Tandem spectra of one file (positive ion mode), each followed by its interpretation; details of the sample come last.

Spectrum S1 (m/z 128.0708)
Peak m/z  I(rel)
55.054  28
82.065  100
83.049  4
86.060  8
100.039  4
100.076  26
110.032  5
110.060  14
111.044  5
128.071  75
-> The ion is C6H10NO2+. Likely class: Carboxylic acids and derivatives. Retention time: 2.2 min.
Peak formulas, by exact mass: 55.054 = C4H7+ (loss of C2H3NO2) | 82.065 = C5H8N+ (loss of CH2O2) | 83.049 = C5H7O+ (loss of CH3NO) | 86.060 = C4H8NO+ (loss of C2H2O) | 100.039 = C4H6NO2+ (loss of C2H4) | 100.076 = C5H10NO+ (loss of CO) | 110.060 = C6H8NO+ (loss of H2O) | 111.044 = C6H7O2+ (loss of NH3) | 128.071 = C6H10NO2+ precursor

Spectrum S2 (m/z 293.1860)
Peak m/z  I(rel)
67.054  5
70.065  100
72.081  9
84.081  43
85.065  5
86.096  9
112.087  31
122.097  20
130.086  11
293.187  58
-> The ion is C16H25N2O3+. Retention time: 2.9 min.
Peak formulas, by exact mass: 67.054 = C5H7+ | 70.065 = C4H8N+ | 72.081 = C4H10N+ | 84.081 = C5H10N+ | 85.065 = C5H9O+ | 86.096 = C5H12N+ | 122.097 = C8H12N+ | 130.086 = C6H12NO2+ | 293.187 = C16H25N2O3+ precursor
Chance of each structure for C16H24N2O3 [M+H]+: 0.15 CC(=O)NC(CCCCNCCc1ccccc1)C(=O)O | 0.03 2-amino-6-(4-phenylbutanoylamino)hexanoic acid, NC(CCCCNC(=O)CCCc1ccccc1)C(=O)O | 0.82 something else

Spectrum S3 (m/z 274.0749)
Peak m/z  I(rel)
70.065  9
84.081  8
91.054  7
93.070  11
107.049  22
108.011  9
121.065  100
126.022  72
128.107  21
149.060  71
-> C11H16NO5S+; most likely C11H15NO5S as [M+H]+. No structure assigned. Retention time: 3.0 min.
Peak formulas, by exact mass: 70.065 = C4H8N+ | 84.081 = C5H10N+ | 91.054 = C7H7+ | 93.070 = C7H9+ | 107.049 = C7H7O+ | 108.011 = C2H6NO2S+ | 121.065 = C8H9O+ | 126.022 = C2H8NO3S+ | 128.107 = C7H14NO+ | 149.060 = C9H9O2+
Chance of each structure for C11H15NO5S [M+H]+: 0.19 O=C(CCc1cccc(O)c1)NCCS(=O)(=O)O (in silico) | 0.81 something else

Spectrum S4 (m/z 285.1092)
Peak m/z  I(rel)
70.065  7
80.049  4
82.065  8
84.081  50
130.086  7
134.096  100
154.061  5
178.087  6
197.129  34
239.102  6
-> Best formula C12H16N2O6 as [M+H]+; not identified further. Retention time: 3.2 min.
Peak formulas, by exact mass: 70.065 = C4H8N+ | 80.049 = C5H6N+ | 82.065 = C5H8N+ | 84.081 = C5H10N+ | 130.086 = C6H12NO2+ | 134.096 = C9H12N+ | 178.087 = C10H12NO2+ | 197.129 = C10H17N2O2+ (loss of C2O4) | 239.102 = C11H15N2O4+ (loss of CH2O2)

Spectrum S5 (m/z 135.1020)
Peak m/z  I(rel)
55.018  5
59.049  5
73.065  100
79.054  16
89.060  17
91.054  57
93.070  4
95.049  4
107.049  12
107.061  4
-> The ion is C6H15O3+. Likely class: Organooxygen compounds. May be an in-source fragment. Retention time: 3.3 min.
Peak formulas, by exact mass: 55.018 = C3H3O+ (loss of C3H12O2) | 59.049 = C3H7O+ (loss of C3H8O2) | 73.065 = C4H9O+ (loss of C2H6O2) | 89.060 = C4H9O2+ (loss of C2H6O)

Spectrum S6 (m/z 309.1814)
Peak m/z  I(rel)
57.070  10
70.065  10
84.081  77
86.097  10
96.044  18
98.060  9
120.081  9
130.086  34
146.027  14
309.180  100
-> C16H25N2O4+ fits the precursor and fragments; [M+H]+ of C16H24N2O4. Structure not assigned. Retention time: 3.4 min.
Peak formulas, by exact mass: 57.070 = C4H9+ | 70.065 = C4H8N+ | 84.081 = C5H10N+ | 86.097 = C5H12N+ | 96.044 = C5H6NO+ | 98.060 = C5H8NO+ | 120.081 = C8H10N+ | 130.086 = C6H12NO2+ | 309.180 = C16H25N2O4+ precursor

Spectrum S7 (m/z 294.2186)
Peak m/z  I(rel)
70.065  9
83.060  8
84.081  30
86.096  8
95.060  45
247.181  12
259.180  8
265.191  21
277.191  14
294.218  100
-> Formula only (level 4): C16H27N3O2, [M+H]+. Retention time: 3.4 min.
Peak formulas, by exact mass: 70.065 = C4H8N+ | 83.060 = C4H7N2+ | 84.081 = C5H10N+ | 86.096 = C5H12N+ | 95.060 = C5H7N2+ | 247.181 = C15H23N2O+ (loss of CH5NO) | 259.180 = C16H23N2O+ (loss of H2O + NH3) | 265.191 = C15H25N2O2+ (loss of CH3N) | 277.191 = C16H25N2O2+ (loss of NH3) | 294.218 = C16H28N3O2+ precursor

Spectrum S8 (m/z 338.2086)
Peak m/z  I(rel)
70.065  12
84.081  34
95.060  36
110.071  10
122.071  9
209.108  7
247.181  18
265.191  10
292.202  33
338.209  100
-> Formula C17H27N3O4 ([M+H]+), rings plus double bonds: 6. No structure assigned. Retention time: 3.5 min.
Peak formulas, by exact mass: 70.065 = C4H8N+ | 84.081 = C5H10N+ | 95.060 = C5H7N2+ | 110.071 = C5H8N3+ | 122.071 = C6H8N3+ | 209.108 = C14H13N2+ | 247.181 = C15H23N2O+ (loss of C2H5NO3) | 265.191 = C15H25N2O2+ (loss of C2H3NO2) | 292.202 = C16H26N3O2+ (loss of CH2O2) | 338.209 = C17H28N3O4+ precursor

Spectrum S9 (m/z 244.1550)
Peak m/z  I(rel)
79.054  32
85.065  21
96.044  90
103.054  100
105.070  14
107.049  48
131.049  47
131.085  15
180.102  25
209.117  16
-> Tentative composition C12H22NO4+. Retention time: 3.6 min.
Peak formulas, by exact mass: 79.054 = C6H7+ | 85.065 = C5H9O+ | 103.054 = C8H7+ | 105.070 = C8H9+ | 107.049 = C7H7O+ | 131.049 = C9H7O+ | 131.085 = C10H11+ | 180.102 = C10H14NO2+ (loss of C2H8O2) | 209.117 = C12H17O3+ (loss of H2O + NH3)

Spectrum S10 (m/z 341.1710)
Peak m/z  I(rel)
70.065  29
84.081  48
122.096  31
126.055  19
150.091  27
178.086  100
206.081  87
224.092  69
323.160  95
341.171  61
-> C16H25N2O6+; most likely C16H24N2O6 as [M+H]+. No structure assigned. Retention time: 3.7 min.
Peak formulas, by exact mass: 70.065 = C4H8N+ | 84.081 = C5H10N+ | 122.096 = C8H12N+ | 126.055 = C6H8NO2+ | 150.091 = C9H12NO+ | 178.086 = C10H12NO2+ | 206.081 = C11H12NO3+ | 224.092 = C11H14NO4+ | 323.160 = C16H23N2O5+ (loss of H2O) | 341.171 = C16H25N2O6+ precursor
Chance of each structure for C16H24N2O6 [M+H]+: 0.13 Miridesap, O=C(O)C1CCCN1C(=O)CCCCC(=O)N1CCCC1C(=O)O | 0.87 something else

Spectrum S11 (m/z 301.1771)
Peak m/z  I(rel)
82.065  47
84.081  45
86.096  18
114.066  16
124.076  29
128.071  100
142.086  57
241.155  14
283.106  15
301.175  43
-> C14H25N2O5+; most likely C14H24N2O5 as [M+H]+. No structure assigned. Retention time: 3.8 min.
Peak formulas, by exact mass: 82.065 = C5H8N+ | 84.081 = C5H10N+ | 86.096 = C5H12N+ | 124.076 = C7H10NO+ | 128.071 = C6H10NO2+ | 142.086 = C7H12NO2+ | 241.155 = C12H21N2O3+ (loss of C2H4O2) | 301.175 = C14H25N2O5+ precursor

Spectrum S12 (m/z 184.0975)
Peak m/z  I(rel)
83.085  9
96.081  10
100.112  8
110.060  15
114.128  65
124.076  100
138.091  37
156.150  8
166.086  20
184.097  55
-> The ion is C9H14NO3+. Retention time: 3.9 min.
Peak formulas, by exact mass: 83.085 = C6H11+ | 96.081 = C6H10N+ (loss of C3H4O3) | 100.112 = C6H14N+ (loss of C3O3) | 110.060 = C6H8NO+ (loss of C3H6O2) | 124.076 = C7H10NO+ (loss of C2H4O2) | 138.091 = C8H12NO+ (loss of CH2O2) | 166.086 = C9H12NO2+ (loss of H2O) | 184.097 = C9H14NO3+ precursor

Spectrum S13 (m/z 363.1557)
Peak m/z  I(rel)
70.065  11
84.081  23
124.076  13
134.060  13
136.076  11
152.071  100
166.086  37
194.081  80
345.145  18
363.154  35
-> C18H23N2O6+; most likely C18H22N2O6 as [M+H]+. No structure assigned. Retention time: 3.9 min.
Peak formulas, by exact mass: 70.065 = C4H8N+ | 84.081 = C5H10N+ | 124.076 = C7H10NO+ | 134.060 = C8H8NO+ | 136.076 = C8H10NO+ | 152.071 = C8H10NO2+ | 166.086 = C9H12NO2+ | 194.081 = C10H12NO3+ | 345.145 = C18H21N2O5+ (loss of H2O) | 363.154 = C18H23N2O6+ precursor

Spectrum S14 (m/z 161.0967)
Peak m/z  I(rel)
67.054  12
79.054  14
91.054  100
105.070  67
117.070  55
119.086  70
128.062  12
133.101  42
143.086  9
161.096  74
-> The ion is C11H13O+. Retention time: 4.0 min.
Peak formulas, by exact mass: 67.054 = C5H7+ (loss of C6H6O) | 79.054 = C6H7+ (loss of C5H6O) | 91.054 = C7H7+ (loss of C4H6O) | 105.070 = C8H9+ (loss of C3H4O) | 117.070 = C9H9+ (loss of C2H4O) | 119.086 = C9H11+ (loss of C2H2O) | 128.062 = C10H8+• | 133.101 = C10H13+ (loss of CO) | 143.086 = C11H11+ (loss of H2O) | 161.096 = C11H13O+ precursor

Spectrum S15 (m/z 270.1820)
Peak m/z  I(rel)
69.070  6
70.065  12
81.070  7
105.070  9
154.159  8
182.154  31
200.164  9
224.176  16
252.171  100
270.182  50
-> Best formula C13H23N3O3 as [M+H]+; not identified further. Retention time: 4.1 min.
Peak formulas, by exact mass: 69.070 = C5H9+ | 70.065 = C4H8N+ | 81.070 = C6H9+ | 105.070 = C8H9+ | 154.159 = C10H20N+ | 182.154 = C11H20NO+ (loss of C2H4N2O2) | 200.164 = C11H22NO2+ (loss of C2H2N2O) | 224.176 = C12H22N3O+ (loss of CH2O2) | 252.171 = C13H22N3O2+ (loss of H2O) | 270.182 = C13H24N3O3+ precursor

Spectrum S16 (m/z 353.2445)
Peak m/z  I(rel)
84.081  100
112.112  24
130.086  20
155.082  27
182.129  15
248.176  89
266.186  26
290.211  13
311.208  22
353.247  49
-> C19H33N2O4+ fits the precursor and fragments; [M+H]+ of C19H32N2O4. Structure not assigned. Retention time: 4.2 min.
Peak formulas, by exact mass: 84.081 = C5H10N+ | 112.112 = C7H14N+ | 130.086 = C6H12NO2+ | 155.082 = C7H11N2O2+ | 248.176 = C16H24O2+• | 266.186 = C16H26O3+• | 290.211 = C18H28NO2+ (loss of CH5NO2) | 311.208 = C17H29NO4+• | 353.247 = C19H33N2O4+ precursor

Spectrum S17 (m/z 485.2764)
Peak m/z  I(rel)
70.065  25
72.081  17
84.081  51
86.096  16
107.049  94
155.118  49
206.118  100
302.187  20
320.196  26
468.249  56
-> The ion is C26H37N4O5+. Retention time: 4.2 min.
Peak formulas, by exact mass: 70.065 = C4H8N+ | 72.081 = C4H10N+ | 84.081 = C5H10N+ | 86.096 = C5H12N+ | 107.049 = C7H7O+ | 155.118 = C8H15N2O+ | 206.118 = C12H16NO2+ | 302.187 = C17H24N3O2+ | 320.196 = C17H26N3O3+ | 468.249 = C26H34N3O5+ (loss of NH3)

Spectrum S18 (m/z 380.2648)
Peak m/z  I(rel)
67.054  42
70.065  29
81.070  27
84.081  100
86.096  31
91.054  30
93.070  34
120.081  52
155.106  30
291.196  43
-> The ion is C18H38NO7+. Retention time: 4.3 min.
Peak formulas, by exact mass: 67.054 = C5H7+ | 81.070 = C6H9+ | 91.054 = C7H7+ | 93.070 = C7H9+ | 155.106 = C9H15O2+ | 291.196 = C18H27O3+ (loss of H11NO4)

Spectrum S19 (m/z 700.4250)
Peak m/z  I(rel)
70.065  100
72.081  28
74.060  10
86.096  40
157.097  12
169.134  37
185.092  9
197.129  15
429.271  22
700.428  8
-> C32H58N7O10+; most likely C32H57N7O10 as [M+H]+. No structure assigned. Retention time: 4.3 min.
Peak formulas, by exact mass: 70.065 = C4H8N+ | 72.081 = C4H10N+ | 74.060 = C3H8NO+ | 86.096 = C5H12N+ | 157.097 = C7H13N2O2+ | 169.134 = C9H17N2O+ | 185.092 = C8H13N2O3+ | 197.129 = C10H17N2O2+ | 700.428 = C32H58N7O10+ precursor

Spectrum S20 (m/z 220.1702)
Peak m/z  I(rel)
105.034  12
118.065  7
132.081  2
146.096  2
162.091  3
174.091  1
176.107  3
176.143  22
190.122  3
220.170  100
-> C14H22NO+; most likely C14H21NO as [M+H]+. No structure assigned. Retention time: 4.3 min.
Peak formulas, by exact mass: 105.034 = C7H5O+ | 118.065 = C8H8N+ | 132.081 = C9H10N+ (loss of C5H12O) | 146.096 = C10H12N+ (loss of C4H10O) | 162.091 = C10H12NO+ (loss of C4H10) | 176.107 = C11H14NO+ (loss of C3H8) | 176.143 = C12H18N+ (loss of C2H4O) | 190.122 = C12H16NO+ (loss of C2H6) | 220.170 = C14H22NO+ precursor
Chance of each structure for C14H21NO [M+H]+: 0.14 4-(4-butylphenyl)morpholine, CCCCc1ccc(N2CCOCC2)cc1 | 0.05 4-[4-(2-methylpropyl)phenyl]morpholine, CC(C)Cc1ccc(N2CCOCC2)cc1 | 0.04 4-[3-(2-methylpropyl)phenyl]morpholine, CC(C)Cc1cccc(N2CCOCC2)c1 | 0.77 something else

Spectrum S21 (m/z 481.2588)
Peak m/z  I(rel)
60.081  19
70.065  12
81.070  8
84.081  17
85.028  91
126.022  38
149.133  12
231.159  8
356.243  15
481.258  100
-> C21H41N2O8S+; most likely C21H40N2O8S as [M+H]+. No structure assigned. Likely class: Fatty Acyls. Retention time: 4.4 min.
Peak formulas, by exact mass: 60.081 = C3H10N+ | 70.065 = C4H8N+ | 81.070 = C6H9+ | 84.081 = C5H10N+ | 85.028 = C4H5O2+ | 126.022 = C2H8NO3S+ | 149.133 = C11H17+ | 231.159 = C12H23O4+ | 356.243 = C19H34NO5+ | 481.258 = C21H41N2O8S+ precursor
Chance of each structure for C21H40N2O8S [M+H]+: 0.22 C[N+](C)(C)CC(CC(=O)[O-])OC(=O)CCCCCCCCCCC(=O)NCCS(=O)(=O)O (in silico) | 0.78 something else

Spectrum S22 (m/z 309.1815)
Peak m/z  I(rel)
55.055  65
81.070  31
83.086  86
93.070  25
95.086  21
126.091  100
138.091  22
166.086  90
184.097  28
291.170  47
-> Tentative composition C16H25N2O4+. Retention time: 4.5 min.
Peak formulas, by exact mass: 55.055 = C4H7+ | 81.070 = C6H9+ | 83.086 = C6H11+ | 93.070 = C7H9+ | 95.086 = C7H11+ | 126.091 = C7H12NO+ | 138.091 = C8H12NO+ | 166.086 = C9H12NO2+ | 184.097 = C9H14NO3+ | 291.170 = C16H23N2O3+ (loss of H2O)

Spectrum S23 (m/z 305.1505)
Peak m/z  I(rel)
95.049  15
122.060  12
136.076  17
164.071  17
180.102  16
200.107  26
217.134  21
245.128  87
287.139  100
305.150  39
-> Tentative composition C16H21N2O4+. Retention time: 4.5 min.
Peak formulas, by exact mass: 95.049 = C6H7O+ | 122.060 = C7H8NO+ | 136.076 = C8H10NO+ | 164.071 = C9H10NO2+ | 180.102 = C10H14NO2+ | 200.107 = C13H14NO+ | 217.134 = C13H17N2O+ (loss of C3H4O3) | 245.128 = C14H17N2O2+ (loss of C2H4O2) | 287.139 = C16H19N2O3+ (loss of H2O) | 305.150 = C16H21N2O4+ precursor

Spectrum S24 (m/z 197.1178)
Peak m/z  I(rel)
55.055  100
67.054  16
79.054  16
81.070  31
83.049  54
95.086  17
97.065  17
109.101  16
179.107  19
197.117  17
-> The ion is C11H17O3+. Retention time: 4.6 min.
Peak formulas, by exact mass: 55.055 = C4H7+ | 67.054 = C5H7+ | 79.054 = C6H7+ | 81.070 = C6H9+ | 83.049 = C5H7O+ | 95.086 = C7H11+ | 97.065 = C6H9O+ | 109.101 = C8H13+ (loss of C3H4O3) | 179.107 = C11H15O2+ (loss of H2O) | 197.117 = C11H17O3+ precursor

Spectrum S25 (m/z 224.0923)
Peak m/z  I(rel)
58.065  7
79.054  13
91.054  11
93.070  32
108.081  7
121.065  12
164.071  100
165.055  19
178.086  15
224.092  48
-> The ion is C11H14NO4+. Retention time: 4.6 min.
Peak formulas, by exact mass: 58.065 = C3H8N+ | 79.054 = C6H7+ | 91.054 = C7H7+ | 93.070 = C7H9+ | 108.081 = C7H10N+ | 121.065 = C8H9O+ | 164.071 = C9H10NO2+ (loss of C2H4O2) | 165.055 = C9H9O3+ (loss of C2H5NO) | 178.086 = C10H12NO2+ (loss of CH2O2) | 224.092 = C11H14NO4+ precursor

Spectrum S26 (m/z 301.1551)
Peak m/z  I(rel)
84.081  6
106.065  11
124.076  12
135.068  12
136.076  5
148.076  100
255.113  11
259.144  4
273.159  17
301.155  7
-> The ion is C17H21N2O3+. Retention time: 4.7 min.
Peak formulas, by exact mass: 84.081 = C5H10N+ | 106.065 = C7H8N+ | 124.076 = C7H10NO+ | 135.068 = C8H9NO+• | 136.076 = C8H10NO+ | 148.076 = C9H10NO+ | 255.113 = C15H15N2O2+ (loss of C2H6O) | 259.144 = C15H19N2O2+ (loss of C2H2O) | 273.159 = C16H21N2O2+ (loss of CO) | 301.155 = C17H21N2O3+ precursor

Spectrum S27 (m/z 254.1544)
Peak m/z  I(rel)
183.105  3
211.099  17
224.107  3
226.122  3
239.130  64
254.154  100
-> C17H20NO+; most likely C17H19NO as [M+H]+. No structure assigned. Retention time: 4.7 min.
Peak formulas, by exact mass: 211.099 = C14H13NO+• | 224.107 = C15H14NO+ (loss of C2H6) | 226.122 = C15H16NO+ (loss of C2H4) | 239.130 = C16H17NO+• | 254.154 = C17H20NO+ precursor

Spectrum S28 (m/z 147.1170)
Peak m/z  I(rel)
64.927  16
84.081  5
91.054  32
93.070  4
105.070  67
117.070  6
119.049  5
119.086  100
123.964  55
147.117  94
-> The ion is C11H15+. Retention time: 4.8 min.
Peak formulas, by exact mass: 91.054 = C7H7+ (loss of C4H8) | 93.070 = C7H9+ (loss of C4H6) | 105.070 = C8H9+ (loss of C3H6) | 117.070 = C9H9+ (loss of C2H6) | 119.086 = C9H11+ (loss of C2H4) | 147.117 = C11H15+ precursor

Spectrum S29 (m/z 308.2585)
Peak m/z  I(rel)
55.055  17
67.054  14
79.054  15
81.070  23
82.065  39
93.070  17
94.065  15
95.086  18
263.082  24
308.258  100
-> The ion is C19H34NO2+. Another ion of the same compound would help confirm this. Retention time: 5.0 min.
Peak formulas, by exact mass: 55.055 = C4H7+ | 67.054 = C5H7+ | 79.054 = C6H7+ | 81.070 = C6H9+ | 82.065 = C5H8N+ | 93.070 = C7H9+ | 94.065 = C6H8N+ | 95.086 = C7H11+ | 308.258 = C19H34NO2+ precursor

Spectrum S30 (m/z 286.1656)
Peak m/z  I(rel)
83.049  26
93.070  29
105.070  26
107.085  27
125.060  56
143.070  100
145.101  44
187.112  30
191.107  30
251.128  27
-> The ion is C14H24NO5+. Retention time: 5.0 min.
Peak formulas, by exact mass: 83.049 = C5H7O+ | 93.070 = C7H9+ | 105.070 = C8H9+ | 107.085 = C8H11+ | 125.060 = C7H9O2+ | 143.070 = C7H11O3+ | 145.101 = C11H13+ | 187.112 = C13H15O+ (loss of CH9NO4) | 191.107 = C12H15O2+ (loss of C2H9NO3) | 251.128 = C14H19O4+ (loss of H2O + NH3)

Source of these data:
Organism or sample type: Mus musculus
Instrument: Q Exactive
Method: Q Exactive
Strain: C57BL/6J
Material: feces
Study: Hyperglycemic Gut Antibiotic Resilience
Tags: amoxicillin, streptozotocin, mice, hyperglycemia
